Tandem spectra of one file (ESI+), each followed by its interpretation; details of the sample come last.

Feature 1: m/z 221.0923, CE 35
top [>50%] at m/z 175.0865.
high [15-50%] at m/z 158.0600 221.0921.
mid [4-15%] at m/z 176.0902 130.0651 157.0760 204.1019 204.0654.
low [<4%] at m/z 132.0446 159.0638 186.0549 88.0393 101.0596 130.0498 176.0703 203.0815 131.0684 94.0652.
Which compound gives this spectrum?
Ion C11H13N2O3+, likely [M+H]+ of C11H12N2O3; structure open. Elutes at 3.2 min.
Candidates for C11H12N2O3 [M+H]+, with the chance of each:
  Oxindolylalanine, NC(CC1C(=O)Nc2ccccc21)C(=O)O 0.53
  O=C(O)C1CC2c3ccccc3NOC2N1 0.04
  2-(3-amino-2-oxo-3,4-dihydro-1H-quinolin-4-yl)acetic acid, NC1C(=O)Nc2ccccc2C1CC(=O)O 0.04
  O=C(O)C1CC2(O)c3ccccc3NC2N1 0.03
  none of these 0.36

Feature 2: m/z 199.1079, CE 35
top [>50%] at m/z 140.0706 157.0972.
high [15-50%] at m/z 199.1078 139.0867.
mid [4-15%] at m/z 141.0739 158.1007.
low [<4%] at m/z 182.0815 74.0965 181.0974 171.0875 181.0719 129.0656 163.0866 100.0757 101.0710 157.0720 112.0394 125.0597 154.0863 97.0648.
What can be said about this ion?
Fragments: 157.0972 C7H13N2O2+, 140.0706 C7H10NO2+, 139.0867 C7H11N2O+. Ion C9H15N2O3+, likely [M+H]+ of C9H14N2O3; structure open. Elutes at 3.2 min.

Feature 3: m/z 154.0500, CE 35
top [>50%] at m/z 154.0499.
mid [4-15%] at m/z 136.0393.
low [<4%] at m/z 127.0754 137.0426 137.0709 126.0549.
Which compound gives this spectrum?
Fragment formulas: 136.0393 C7H6NO2+, 126.0549 C6H8NO2+. The ion is C7H8NO3+. Elutes at 3.2 min.
Candidates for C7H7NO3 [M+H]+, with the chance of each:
  3-Hydroxyanthranilic acid, Nc1c(O)cccc1C(=O)O 0.06
  5-Aminosalicylic acid, Nc1ccc(O)c(C(=O)O)c1 0.05
  4-aminosalicylic acid, Nc1ccc(C(=O)O)c(O)c1 0.03
  3-amino-4-hydroxybenzoic acid, Nc1cc(C(=O)O)ccc1O 0.03
  none of these 0.83

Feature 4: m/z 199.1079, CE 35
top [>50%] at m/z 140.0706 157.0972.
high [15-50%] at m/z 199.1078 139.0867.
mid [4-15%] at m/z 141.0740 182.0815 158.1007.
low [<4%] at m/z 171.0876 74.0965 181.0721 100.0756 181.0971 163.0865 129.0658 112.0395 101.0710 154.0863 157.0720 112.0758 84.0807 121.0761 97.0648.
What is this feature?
Fragment formulas: 182.0815 C9H12NO3+, 157.0972 C7H13N2O2+, 140.0706 C7H10NO2+, 139.0867 C7H11N2O+. Ion C9H15N2O3+, likely [M+H]+ of C9H14N2O3; structure open. Elutes at 3.2 min.

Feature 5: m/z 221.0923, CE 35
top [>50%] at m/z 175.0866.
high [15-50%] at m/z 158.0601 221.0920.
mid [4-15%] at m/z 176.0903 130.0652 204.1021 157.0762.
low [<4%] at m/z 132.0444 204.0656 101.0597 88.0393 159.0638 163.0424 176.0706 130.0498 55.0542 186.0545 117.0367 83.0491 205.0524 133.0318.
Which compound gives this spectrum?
Fragments: 175.0866 C10H11N2O+, 158.0601 C10H8NO+, 157.0762 C10H9N2+, 130.0652 C9H8N+. Ion C11H13N2O3+, likely [M+H]+ of C11H12N2O3; structure open. Elutes at 3.2 min.
Candidates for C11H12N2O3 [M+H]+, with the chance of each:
  Oxindolylalanine, NC(CC1C(=O)Nc2ccccc21)C(=O)O 0.53
  O=C(O)C1CC2c3ccccc3NOC2N1 0.04
  2-(3-amino-2-oxo-3,4-dihydro-1H-quinolin-4-yl)acetic acid, NC1C(=O)Nc2ccccc2C1CC(=O)O 0.04
  O=C(O)C1CC2(O)c3ccccc3NC2N1 0.03
  none of these 0.36

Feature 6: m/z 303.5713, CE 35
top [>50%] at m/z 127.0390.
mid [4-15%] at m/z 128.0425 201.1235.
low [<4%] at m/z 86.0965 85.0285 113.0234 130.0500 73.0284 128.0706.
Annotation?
Not annotated. Elutes at 3.2 min.

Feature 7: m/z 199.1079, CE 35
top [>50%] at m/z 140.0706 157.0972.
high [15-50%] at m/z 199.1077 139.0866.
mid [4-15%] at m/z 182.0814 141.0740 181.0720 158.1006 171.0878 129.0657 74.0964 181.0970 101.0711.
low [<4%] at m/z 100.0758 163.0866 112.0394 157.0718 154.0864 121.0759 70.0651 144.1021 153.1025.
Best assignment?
Fragments: 157.0972 C7H13N2O2+, 140.0706 C7H10NO2+. Ion C9H15N2O3+, likely [M+H]+ of C9H14N2O3; structure open. Elutes at 3.2 min.

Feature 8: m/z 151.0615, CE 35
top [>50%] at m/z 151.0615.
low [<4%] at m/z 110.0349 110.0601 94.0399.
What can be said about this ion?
Fragment formulas: 110.0349 C4H4N3O+, 94.0399 C4H4N3+. The ion is C6H7N4O+. Elutes at 3.3 min.

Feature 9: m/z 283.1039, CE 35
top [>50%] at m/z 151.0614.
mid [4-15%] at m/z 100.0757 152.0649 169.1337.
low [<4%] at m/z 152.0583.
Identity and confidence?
Fragments: 151.0614 C6H7N4O+, 100.0757 C5H10NO+. Ion C11H15N4O5+, likely [M+H]+ of C11H14N4O5; structure open. Elutes at 3.3 min.

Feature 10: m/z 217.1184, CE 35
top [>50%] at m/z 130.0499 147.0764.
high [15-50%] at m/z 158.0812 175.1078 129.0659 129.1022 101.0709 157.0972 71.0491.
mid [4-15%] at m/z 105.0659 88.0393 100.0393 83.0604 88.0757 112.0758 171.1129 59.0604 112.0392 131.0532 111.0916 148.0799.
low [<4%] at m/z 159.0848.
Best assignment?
Main product ions: 147.0764 C5H11N2O3+, 130.0499 C5H8NO3+. Ion C9H17N2O4+, likely [M+H]+ of C9H16N2O4; structure open. Elutes at 3.3 min.

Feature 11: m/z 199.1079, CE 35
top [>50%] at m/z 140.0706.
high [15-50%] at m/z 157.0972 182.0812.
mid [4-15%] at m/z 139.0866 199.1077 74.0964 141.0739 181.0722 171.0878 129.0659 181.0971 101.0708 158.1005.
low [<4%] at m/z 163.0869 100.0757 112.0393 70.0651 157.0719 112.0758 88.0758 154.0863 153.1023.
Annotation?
Peaks explained: 182.0812 C9H12NO3+, 157.0972 C7H13N2O2+, 140.0706 C7H10NO2+, 139.0866 C7H11N2O+. Ion C9H15N2O3+, likely [M+H]+ of C9H14N2O3; structure open. Elutes at 3.3 min.

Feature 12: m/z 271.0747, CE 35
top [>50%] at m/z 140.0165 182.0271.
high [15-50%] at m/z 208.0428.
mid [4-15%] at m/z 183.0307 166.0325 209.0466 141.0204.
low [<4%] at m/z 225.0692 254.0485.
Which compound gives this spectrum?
Assigned ions: 208.0428 C10H10NO2S+, 182.0271 C8H8NO2S+, 166.0325 C8H8NOS+, 140.0165 C6H6NOS+. The ion is C11H15N2O4S+. Class: Carboxylic acids and derivatives. Elutes at 3.3 min.

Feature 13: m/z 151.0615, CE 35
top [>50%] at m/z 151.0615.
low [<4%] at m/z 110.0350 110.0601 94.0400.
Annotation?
The ion is C6H7N4O+. Elutes at 3.3 min.

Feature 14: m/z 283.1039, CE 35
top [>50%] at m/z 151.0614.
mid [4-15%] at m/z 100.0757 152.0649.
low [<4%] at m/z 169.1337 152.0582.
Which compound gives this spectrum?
Ion C11H15N4O5+, likely [M+H]+ of C11H14N4O5; structure open. Elutes at 3.3 min.

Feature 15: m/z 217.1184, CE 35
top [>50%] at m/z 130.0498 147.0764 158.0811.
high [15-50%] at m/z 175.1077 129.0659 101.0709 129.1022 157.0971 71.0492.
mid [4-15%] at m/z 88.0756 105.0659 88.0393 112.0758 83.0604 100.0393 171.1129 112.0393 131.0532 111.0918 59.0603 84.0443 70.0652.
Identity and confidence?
Fragments: 175.1077 C7H15N2O3+, 158.0811 C7H12NO3+, 147.0764 C5H11N2O3+, 130.0498 C5H8NO3+. Ion C9H17N2O4+, likely [M+H]+ of C9H16N2O4; structure open. Elutes at 3.3 min.

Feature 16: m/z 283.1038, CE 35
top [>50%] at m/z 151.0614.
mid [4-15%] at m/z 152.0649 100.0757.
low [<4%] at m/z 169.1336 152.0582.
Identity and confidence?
Ion C11H15N4O5+, likely [M+H]+ of C11H14N4O5; structure open. Elutes at 3.3 min.

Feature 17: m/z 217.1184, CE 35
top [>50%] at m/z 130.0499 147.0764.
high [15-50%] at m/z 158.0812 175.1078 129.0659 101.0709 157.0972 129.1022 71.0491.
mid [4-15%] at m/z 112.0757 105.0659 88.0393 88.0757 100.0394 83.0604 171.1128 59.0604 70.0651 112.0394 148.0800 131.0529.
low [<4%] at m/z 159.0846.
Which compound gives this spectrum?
Peaks explained: 175.1078 C7H15N2O3+, 158.0812 C7H12NO3+, 147.0764 C5H11N2O3+, 130.0499 C5H8NO3+. Ion C9H17N2O4+, likely [M+H]+ of C9H16N2O4; structure open. Elutes at 3.3 min.

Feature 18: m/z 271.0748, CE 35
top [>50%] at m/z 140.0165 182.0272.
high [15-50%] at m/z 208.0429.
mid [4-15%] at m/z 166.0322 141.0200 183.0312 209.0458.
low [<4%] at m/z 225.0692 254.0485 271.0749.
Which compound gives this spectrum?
Fragment formulas: 208.0429 C10H10NO2S+, 182.0272 C8H8NO2S+, 140.0165 C6H6NOS+. The ion is C11H15N2O4S+. Elutes at 3.3 min.

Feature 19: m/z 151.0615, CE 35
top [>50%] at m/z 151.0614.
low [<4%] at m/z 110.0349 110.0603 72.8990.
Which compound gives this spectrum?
The ion is C6H7N4O+. Elutes at 3.3 min.

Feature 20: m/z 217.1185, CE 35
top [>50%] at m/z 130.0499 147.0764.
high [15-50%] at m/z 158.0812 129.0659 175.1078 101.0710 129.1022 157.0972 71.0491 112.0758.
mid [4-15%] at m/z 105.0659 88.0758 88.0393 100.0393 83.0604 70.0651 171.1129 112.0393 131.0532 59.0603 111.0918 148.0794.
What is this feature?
Assigned ions: 158.0812 C7H12NO3+, 147.0764 C5H11N2O3+, 130.0499 C5H8NO3+, 129.0659 C5H9N2O2+. Ion C9H17N2O4+, likely [M+H]+ of C9H16N2O4; structure open. Elutes at 3.3 min.

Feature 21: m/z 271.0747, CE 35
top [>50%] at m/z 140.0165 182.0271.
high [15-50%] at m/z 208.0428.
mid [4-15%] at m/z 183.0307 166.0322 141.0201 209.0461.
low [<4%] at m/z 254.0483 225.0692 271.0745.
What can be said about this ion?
The ion is C11H15N2O4S+. Elutes at 3.3 min.

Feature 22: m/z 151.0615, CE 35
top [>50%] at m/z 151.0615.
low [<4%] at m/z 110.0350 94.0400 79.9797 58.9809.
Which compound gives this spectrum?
The ion is C6H7N4O+. Elutes at 3.3 min.

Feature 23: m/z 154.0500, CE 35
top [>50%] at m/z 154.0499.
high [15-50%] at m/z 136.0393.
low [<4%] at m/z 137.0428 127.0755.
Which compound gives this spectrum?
The ion is C7H8NO3+. Elutes at 3.3 min.
Candidates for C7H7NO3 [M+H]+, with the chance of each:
  3-Hydroxyanthranilic acid, Nc1c(O)cccc1C(=O)O 0.06
  5-Aminosalicylic acid, Nc1ccc(O)c(C(=O)O)c1 0.05
  4-aminosalicylic acid, Nc1ccc(C(=O)O)c(O)c1 0.03
  3-amino-4-hydroxybenzoic acid, Nc1cc(C(=O)O)ccc1O 0.03
  none of these 0.83

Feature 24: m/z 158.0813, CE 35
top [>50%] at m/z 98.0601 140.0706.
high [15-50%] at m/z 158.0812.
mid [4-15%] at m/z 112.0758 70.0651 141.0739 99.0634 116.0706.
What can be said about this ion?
Assigned ions: 140.0706 C7H10NO2+, 112.0758 C6H10NO+, 98.0601 C5H8NO+, 70.0651 C4H8N+. The ion is C7H12NO3+. Elutes at 3.3 min.

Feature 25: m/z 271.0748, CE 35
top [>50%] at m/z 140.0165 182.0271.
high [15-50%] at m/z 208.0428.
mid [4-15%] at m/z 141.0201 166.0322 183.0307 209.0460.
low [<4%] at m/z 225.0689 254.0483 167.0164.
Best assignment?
Fragments: 208.0428 C10H10NO2S+, 182.0271 C8H8NO2S+, 166.0322 C8H8NOS+, 140.0165 C6H6NOS+. The ion is C11H15N2O4S+. Elutes at 3.3 min.

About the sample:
Acquired on: Thermo Orbitrap Exploris 480
Preparation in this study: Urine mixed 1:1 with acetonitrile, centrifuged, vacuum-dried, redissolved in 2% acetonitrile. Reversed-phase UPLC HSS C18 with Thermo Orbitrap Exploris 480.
Run type: pooled QC
Sample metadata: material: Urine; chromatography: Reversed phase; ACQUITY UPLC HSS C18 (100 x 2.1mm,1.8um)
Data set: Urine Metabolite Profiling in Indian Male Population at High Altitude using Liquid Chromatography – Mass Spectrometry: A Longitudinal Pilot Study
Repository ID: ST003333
